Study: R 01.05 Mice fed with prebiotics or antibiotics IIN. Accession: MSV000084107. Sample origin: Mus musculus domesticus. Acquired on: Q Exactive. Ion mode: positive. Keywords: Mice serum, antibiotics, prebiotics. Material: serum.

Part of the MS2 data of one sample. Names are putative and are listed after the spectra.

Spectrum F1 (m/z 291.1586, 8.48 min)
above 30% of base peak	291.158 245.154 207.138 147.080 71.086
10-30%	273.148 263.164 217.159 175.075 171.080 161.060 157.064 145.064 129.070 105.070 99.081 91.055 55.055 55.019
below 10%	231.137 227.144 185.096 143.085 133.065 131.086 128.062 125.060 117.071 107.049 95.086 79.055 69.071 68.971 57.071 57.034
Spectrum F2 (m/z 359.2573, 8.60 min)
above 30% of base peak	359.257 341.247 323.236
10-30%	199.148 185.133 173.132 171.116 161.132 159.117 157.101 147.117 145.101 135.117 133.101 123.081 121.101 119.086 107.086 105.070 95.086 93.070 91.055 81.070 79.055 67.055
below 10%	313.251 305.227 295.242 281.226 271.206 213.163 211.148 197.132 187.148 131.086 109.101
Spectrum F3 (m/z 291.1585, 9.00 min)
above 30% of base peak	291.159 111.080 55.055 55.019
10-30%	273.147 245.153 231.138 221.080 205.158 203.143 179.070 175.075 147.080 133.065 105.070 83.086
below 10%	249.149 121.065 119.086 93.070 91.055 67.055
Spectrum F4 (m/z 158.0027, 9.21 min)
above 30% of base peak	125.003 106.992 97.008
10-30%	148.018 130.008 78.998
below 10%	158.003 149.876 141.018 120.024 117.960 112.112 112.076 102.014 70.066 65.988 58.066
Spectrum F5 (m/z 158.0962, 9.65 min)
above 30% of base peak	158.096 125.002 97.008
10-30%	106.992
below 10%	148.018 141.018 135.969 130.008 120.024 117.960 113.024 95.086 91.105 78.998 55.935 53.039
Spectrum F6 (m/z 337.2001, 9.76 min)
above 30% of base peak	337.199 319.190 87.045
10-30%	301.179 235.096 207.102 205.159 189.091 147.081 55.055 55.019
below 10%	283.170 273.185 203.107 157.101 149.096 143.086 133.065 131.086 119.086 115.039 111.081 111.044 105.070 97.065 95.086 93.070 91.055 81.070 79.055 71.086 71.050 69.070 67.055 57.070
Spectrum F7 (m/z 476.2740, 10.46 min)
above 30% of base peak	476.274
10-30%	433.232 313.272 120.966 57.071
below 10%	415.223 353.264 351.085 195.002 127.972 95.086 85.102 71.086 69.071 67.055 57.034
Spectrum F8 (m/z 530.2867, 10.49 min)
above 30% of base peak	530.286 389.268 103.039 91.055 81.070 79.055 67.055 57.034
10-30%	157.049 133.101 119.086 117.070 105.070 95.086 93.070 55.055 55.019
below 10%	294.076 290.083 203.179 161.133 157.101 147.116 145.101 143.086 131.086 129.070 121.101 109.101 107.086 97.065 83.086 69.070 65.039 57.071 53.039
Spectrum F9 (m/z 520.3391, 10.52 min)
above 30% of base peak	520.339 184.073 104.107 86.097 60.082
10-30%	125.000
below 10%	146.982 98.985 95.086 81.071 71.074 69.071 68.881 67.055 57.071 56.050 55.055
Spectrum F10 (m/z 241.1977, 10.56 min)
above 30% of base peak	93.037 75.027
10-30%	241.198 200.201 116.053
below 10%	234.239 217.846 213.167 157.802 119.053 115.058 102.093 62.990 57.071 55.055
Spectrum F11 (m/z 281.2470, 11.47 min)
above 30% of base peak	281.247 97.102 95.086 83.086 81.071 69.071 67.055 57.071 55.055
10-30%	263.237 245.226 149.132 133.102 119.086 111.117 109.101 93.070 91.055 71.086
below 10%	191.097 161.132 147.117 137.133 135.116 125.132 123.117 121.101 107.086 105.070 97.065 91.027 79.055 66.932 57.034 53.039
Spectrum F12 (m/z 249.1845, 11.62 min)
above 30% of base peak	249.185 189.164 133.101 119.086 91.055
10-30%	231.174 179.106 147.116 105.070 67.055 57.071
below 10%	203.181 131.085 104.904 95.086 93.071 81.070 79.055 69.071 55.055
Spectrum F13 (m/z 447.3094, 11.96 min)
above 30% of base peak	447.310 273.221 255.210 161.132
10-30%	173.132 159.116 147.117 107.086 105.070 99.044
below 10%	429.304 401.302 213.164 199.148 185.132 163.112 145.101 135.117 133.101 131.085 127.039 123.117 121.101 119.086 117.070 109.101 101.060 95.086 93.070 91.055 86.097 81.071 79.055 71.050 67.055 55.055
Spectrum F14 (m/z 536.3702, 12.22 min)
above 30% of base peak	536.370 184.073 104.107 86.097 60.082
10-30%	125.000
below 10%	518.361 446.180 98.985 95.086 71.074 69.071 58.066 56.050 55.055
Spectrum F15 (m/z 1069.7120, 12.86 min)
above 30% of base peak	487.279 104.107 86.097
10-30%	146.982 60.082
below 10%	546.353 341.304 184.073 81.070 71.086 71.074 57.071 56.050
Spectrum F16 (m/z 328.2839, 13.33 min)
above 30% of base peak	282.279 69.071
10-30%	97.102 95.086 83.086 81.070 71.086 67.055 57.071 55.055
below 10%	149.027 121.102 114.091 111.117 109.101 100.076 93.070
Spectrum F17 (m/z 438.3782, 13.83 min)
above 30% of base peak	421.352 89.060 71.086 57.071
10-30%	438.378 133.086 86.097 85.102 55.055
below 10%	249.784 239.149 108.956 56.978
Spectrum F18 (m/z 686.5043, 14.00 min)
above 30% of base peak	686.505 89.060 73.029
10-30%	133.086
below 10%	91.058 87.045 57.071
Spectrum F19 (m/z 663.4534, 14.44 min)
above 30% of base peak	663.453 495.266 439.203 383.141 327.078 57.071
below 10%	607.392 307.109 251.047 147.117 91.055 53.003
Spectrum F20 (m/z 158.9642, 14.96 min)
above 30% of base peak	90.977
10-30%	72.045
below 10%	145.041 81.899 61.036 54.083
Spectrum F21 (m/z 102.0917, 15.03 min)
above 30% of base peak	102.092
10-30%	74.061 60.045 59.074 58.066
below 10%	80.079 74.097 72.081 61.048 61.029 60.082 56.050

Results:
F1 (291.1586): Assigned ions: 245.154 C16H21O2+, 207.138 C13H19O2+, 71.086 C5H11+. The ion is C17H23O4+.
F2 (359.2573): The ion is C23H35O3+.
Possible structures for C23H34O3 [M+H]+ (probability): CC12CCC(O)CC1CCC1C2CCC23CC4COC4C(=O)C2CCC13 0.11; CC12CCCCC1CCC1C2CC2OCC23C(C2COC(=O)C2)CCC13 0.05; other 0.84
F3 (291.1585): The ion is C17H23O4+.
F4 (158.0027): Unknown.
F5 (158.0962): Not annotated.
F6 (337.2001): The ion is C19H29O5+.
F7 (476.2740): Fragments: 433.232 C19H39NaO7P+, 415.223 C19H37NaO6P+, 71.086 C5H11+, 57.071 C4H9+. C21H44NO7P, seen as [M+Na]+: LPE 16:0. Class: lysophosphatidylethanolamine.
F8 (530.2867): The ion is C26H45NO8P+. Class: Glycerophospholipids.
F9 (520.3391): The ion is C26H51NO7P+. Class: Glycerophospholipids.
F10 (241.1977): No confident match or formula.
F11 (281.2470): Assigned ions: 69.071 C5H9+, 55.055 C4H7+. The ion is C18H33O2+.
F12 (249.1845): The ion is C16H25O2+.
F13 (447.3094): Ion C27H43O5+, likely [M+H]+ of C27H42O5; structure open.
Possible structures for C27H42O5 [M+H]+ (probability): CC1COC2(OC3CC4C5CCC6CC(O)CCC6(C)C5CCC4(C)C3C2C)C(O)C1=O 0.21; CC1C2C(CC3C4CCC5CC(O)CCC5(C)C4CCC32C)OC12CCC(C(=O)O)CO2 (in silico) 0.09; other 0.70
F14 (536.3702): Assigned ions: 184.073 C5H15NO4P+, 104.107 C5H14NO+. lysophosphatidylcholine; LPC 19:1; C27H54NO7P; [M+H]+. Double-bond position and branching are not determined.
F15 (1069.7120): Assigned ions: 146.982 C2H5NaO4P+, 104.107 C5H14NO+, 86.097 C5H12N+, 60.082 C3H10N+. The ion is C52H108N2NaO14P2+.
F16 (328.2839): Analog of *NCC(=O)O with * = one 18:1 alkyl chain; mass difference +1.9793, +O -CH2. Ion C19H38NO3+, neutral C19H37NO3. The link is tentative.
F17 (438.3782): Main product ions: 421.352 C23H49O6+, 57.071 C4H9+. Ion C23H52NO6+, likely [M+NH4]+ of C23H48O6; structure open. Class: Organooxygen compounds.
Possible structures for C23H48O6 [M+NH4]+ (probability): 2-[2-[2-[2-(2-tridecoxyethoxy)ethoxy]ethoxy]ethoxy]ethanol, CCCCCCCCCCCCCOCCOCCOCCOCCOCCO 0.30; other 0.70
F18 (686.5043): Ion C34H72NO12+, likely [M+NH4]+ of C34H68O12; structure open.
Possible structures for C34H68O12 [M+NH4]+ (probability): CCCCCCCCCCCCCOCCOCCOCCOCCOCCOCCOCCOCCOCCOCCC(=O)O 0.17; CCCCCCCCCCCCCOCCOCCOCCOCCOCCOCCOCCOCCOCCOCCOC=O (in silico) 0.12; other 0.71
F19 (663.4534): Unassigned.
F20 (158.9642): No confident match or formula.
F21 (102.0917): Fragments: 74.097 C4H12N+, 74.061 C3H8NO+, 60.082 C3H10N+, 60.045 C2H6NO+, 58.066 C3H8N+, 56.050 C3H6N+. The ion is C5H12NO+. Class: Organonitrogen compounds.
